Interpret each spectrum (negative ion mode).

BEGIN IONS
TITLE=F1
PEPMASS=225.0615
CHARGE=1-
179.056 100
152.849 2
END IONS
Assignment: Composition C7H13O8-; not identified further. Eluted at 1027 s. Energy setting: 35.
Annotated peaks: 179.056: C6H11O6- (loss of CH2O2)

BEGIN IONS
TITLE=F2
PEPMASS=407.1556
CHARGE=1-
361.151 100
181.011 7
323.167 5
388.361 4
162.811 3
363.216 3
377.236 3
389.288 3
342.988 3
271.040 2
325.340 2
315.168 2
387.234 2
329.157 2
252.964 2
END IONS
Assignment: Composition C17H27O11-; not identified further. Eluted at 1715 s. Energy setting: 35.
Annotated peaks: 361.151: C16H25O9- (loss of CH2O2)

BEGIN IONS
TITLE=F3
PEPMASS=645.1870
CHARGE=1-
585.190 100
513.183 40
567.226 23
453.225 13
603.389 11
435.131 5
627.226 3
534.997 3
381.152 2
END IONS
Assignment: Best formula C32H33F3N2O7S as [M-H]-; not identified further. Eluted at 1465 s. Energy setting: 35.
Annotated peaks: 567.226: C32H32F3NO5-•; 435.131: C19H25F2O7S-

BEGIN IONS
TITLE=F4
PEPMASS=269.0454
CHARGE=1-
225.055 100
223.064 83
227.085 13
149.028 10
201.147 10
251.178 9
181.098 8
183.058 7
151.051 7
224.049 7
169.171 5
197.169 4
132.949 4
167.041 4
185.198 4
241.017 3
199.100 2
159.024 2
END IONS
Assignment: Composition C15H9O5-; not identified further. Eluted at 1384 s. Energy setting: 35.
Annotated peaks: 225.055: C14H9O3- (loss of CO2)

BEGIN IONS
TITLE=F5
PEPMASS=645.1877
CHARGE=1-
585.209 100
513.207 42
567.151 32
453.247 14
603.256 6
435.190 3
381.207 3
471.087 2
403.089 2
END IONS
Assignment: Ion C32H32F3N2O7S-; neutral C32H33F3N2O7S, RDBE 16; structure open. Eluted at 1576 s. Energy setting: 35.
Annotated peaks: 585.209: C32H32F3O7- (loss of N2S); 567.151: C30H24F3NO7-•; 453.247: C31H32FNO-•

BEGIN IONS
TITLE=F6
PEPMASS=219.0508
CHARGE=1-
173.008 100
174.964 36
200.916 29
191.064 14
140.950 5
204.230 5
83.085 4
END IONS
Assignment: Composition C8H11O7-; not identified further. Eluted at 539 s. Energy setting: 35.
Annotated peaks: 173.008: C6H5O6- (loss of C2H6O)

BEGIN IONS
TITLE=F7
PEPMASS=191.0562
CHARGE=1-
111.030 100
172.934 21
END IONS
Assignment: Composition C7H11O6-; not identified further. Eluted at 935 s. Energy setting: 35.
Annotated peaks: 111.030: C2H7O5- (loss of C5H4O)
Candidates for C7H12O6 [M-H]-, with the chance of each: Quinic acid, O=C(O)C1(O)CC(O)C(O)C(O)C1: 26%; 1-(2,4,5,6-tetrahydroxyoxan-2-yl)ethanone, CC(=O)C1(O)CC(O)C(O)C(O)O1: 3%; not listed: 71%

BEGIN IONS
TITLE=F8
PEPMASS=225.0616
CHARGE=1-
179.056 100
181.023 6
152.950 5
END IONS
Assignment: Composition C7H13O8-; not identified further. Eluted at 1003 s. Energy setting: 35.
Annotated peaks: 179.056: C6H11O6- (loss of CH2O2)

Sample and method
Listed for the study as a whole: Petroselinum crispum, blank sample
MS platform: LTQ-FT (Thermo Fisher Scientific)
Sample metadata: organism: Petroselinum crispum; treatment: greenhouse grown; tissue: shoot
Dataset: LC-MS analysis of parsley
